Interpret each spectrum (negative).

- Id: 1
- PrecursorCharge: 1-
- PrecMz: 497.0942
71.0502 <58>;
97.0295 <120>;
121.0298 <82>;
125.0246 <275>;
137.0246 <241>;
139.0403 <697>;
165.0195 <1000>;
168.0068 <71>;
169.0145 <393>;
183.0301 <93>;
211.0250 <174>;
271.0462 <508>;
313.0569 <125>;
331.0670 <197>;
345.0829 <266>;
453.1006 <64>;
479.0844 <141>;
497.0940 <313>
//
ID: C21H21O14-; most likely C21H22O14 as [M-H]-. No structure assigned. Collision energy 27.5.
Peak formulas, by exact mass: 71.0502 C4H7O- | 97.0295 C5H5O2- | 121.0298 C7H5O2- | 125.0246 C6H5O3- | 137.0246 C7H5O3- | 139.0403 C7H7O3- | 165.0195 C8H5O4- | 169.0145 C7H5O5- | 183.0301 C8H7O5- | 211.0250 C9H7O6- | 271.0462 C11H11O8- | 313.0569 C13H13O9- (loss of C8H8O5) | 331.0670 C13H15O10- (loss of C8H6O4) | 345.0829 C14H17O10- (loss of C7H4O4) | 479.0844 C21H19O13- (loss of H2O) | 497.0940 precursor

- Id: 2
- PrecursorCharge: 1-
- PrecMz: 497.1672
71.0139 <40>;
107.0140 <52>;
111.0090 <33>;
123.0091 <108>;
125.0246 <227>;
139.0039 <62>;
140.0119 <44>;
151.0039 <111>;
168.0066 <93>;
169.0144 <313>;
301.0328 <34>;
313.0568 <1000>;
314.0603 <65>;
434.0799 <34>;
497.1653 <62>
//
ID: C23H29O12-; most likely C23H30O12 as [M-H]-. No structure assigned. Collision energy 27.5.
Peak formulas, by exact mass: 71.0139 C3H3O2- | 125.0246 C6H5O3- | 169.0144 C7H5O5- | 313.0568 C13H13O9- (loss of C10H16O3) | 497.1653 precursor

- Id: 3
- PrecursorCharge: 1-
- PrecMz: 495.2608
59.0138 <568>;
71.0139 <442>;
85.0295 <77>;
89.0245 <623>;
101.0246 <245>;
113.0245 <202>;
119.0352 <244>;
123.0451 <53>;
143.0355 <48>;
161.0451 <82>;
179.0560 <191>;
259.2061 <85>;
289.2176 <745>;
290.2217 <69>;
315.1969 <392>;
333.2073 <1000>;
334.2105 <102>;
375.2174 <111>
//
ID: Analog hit: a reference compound | CC(C)=CCc1cc(OC2OC(CO)C(O)C(O)C2O)cc(CC=C(C)C)c1C(O)C(=O)O | [M-H]- | delta +30.0470 | +C2H6. Ion C26H39O9-, neutral C26H40O9. Treat the relationship as a lead only. Collision energy 27.5.
Peak formulas, by exact mass: 59.0138 C2H3O2- | 71.0139 C3H3O2- | 85.0295 C4H5O2- | 89.0245 C3H5O3- | 101.0246 C4H5O3- | 113.0245 C5H5O3- | 119.0352 C4H7O4- | 143.0355 C6H7O4- | 179.0560 C6H11O6- | 289.2176 C19H29O2- | 315.1969 C20H27O3- (loss of C6H12O6) | 333.2073 C20H29O4- (loss of C6H10O5)

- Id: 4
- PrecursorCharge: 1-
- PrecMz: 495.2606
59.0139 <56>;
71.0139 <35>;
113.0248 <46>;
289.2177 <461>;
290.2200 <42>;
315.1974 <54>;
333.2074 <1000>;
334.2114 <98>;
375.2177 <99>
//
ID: C26H39O9-; most likely C26H40O9 as [M-H]-. No structure assigned. Collision energy 27.5.
Peak formulas, by exact mass: 59.0139 C2H3O2- | 113.0248 C5H5O3- | 289.2177 C19H29O2- | 315.1974 C20H27O3- (loss of C6H12O6) | 333.2074 C20H29O4- (loss of C6H10O5) | 375.2177 C22H31O5- (loss of C4H8O4)

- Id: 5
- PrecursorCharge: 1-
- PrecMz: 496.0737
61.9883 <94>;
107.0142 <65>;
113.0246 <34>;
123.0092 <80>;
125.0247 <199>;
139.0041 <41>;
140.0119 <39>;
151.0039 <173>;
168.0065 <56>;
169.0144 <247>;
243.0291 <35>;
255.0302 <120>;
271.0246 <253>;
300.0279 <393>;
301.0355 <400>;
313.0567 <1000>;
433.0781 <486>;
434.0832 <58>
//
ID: Ion C20H18NO14-; neutral C20H19NO14, RDBE 12; structure open. Collision energy 27.5.
Peak formulas, by exact mass: 125.0247 C6H5O3- | 169.0144 C7H5O5- | 300.0279 C15H8O7-• | 301.0355 C15H9O7- (loss of C5H9NO7) | 313.0567 C13H13O9- (loss of C7H5NO5)

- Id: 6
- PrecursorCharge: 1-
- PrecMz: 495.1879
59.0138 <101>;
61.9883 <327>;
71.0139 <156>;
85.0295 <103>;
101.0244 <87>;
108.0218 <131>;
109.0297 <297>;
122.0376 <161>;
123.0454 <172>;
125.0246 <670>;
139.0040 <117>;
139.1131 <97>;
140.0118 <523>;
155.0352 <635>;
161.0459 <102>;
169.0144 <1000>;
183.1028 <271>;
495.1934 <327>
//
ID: Ion formula C24H31O11-; adduct and structure open. Collision energy 27.5.
Peak formulas, by exact mass: 59.0138 C2H3O2- | 71.0139 C3H3O2- | 85.0295 C4H5O2- | 101.0244 C4H5O3- | 108.0218 C6H4O2-• | 109.0297 C6H5O2- | 122.0376 C7H6O2-• | 123.0454 C7H7O2- | 125.0246 C6H5O3- | 139.1131 C9H15O- | 140.0118 C6H4O4-• | 155.0352 C7H7O4- | 161.0459 C6H9O5- | 169.0144 C7H5O5- | 183.1028 C10H15O3- | 495.1934 precursor

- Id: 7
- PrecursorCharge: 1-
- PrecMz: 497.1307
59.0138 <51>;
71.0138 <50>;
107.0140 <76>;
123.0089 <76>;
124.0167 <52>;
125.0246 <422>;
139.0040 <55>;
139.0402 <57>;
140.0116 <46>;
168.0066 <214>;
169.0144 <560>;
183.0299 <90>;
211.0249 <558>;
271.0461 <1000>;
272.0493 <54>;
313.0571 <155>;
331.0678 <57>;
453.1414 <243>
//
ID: C22H25O13-; most likely C22H26O13 as [M-H]-. No structure assigned. Collision energy 27.5.
Ranked candidates for C22H26O13 [M-H]-: CC1=CC(O)C2(O)C=COC(OC3OC(COC(=O)c4cc(O)c(O)c(O)c4)C(O)C(O)C3O)C12, p=0.15 | none of these, p=0.85
Peak formulas, by exact mass: 59.0138 C2H3O2- | 71.0138 C3H3O2- | 125.0246 C6H5O3- | 139.0402 C7H7O3- | 168.0066 C7H4O5-• | 169.0144 C7H5O5- | 183.0299 C8H7O5- | 211.0249 C9H7O6- | 271.0461 C11H11O8- | 313.0571 C13H13O9- (loss of C9H12O4) | 331.0678 C13H15O10- (loss of C9H10O3) | 453.1414 C21H25O11- (loss of CO2)

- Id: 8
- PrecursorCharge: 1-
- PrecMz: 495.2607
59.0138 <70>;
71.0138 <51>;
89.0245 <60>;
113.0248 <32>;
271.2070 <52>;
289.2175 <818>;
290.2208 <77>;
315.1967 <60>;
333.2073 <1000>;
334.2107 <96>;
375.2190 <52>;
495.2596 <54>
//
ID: C26H39O9-; most likely C26H40O9 as [M-H]-. No structure assigned. Collision energy 27.5.
Peak formulas, by exact mass: 59.0138 C2H3O2- | 71.0138 C3H3O2- | 89.0245 C3H5O3- | 271.2070 C19H27O- | 289.2175 C19H29O2- | 315.1967 C20H27O3- (loss of C6H12O6) | 333.2073 C20H29O4- (loss of C6H10O5) | 375.2190 C22H31O5- (loss of C4H8O4) | 495.2596 precursor

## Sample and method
Species named by the depositors: Persicaria chinensis
Mass spectrometer: Q Exactive
Study: Reference metabolome of Persicaria chinensis, several tissues, redundant spectra removed
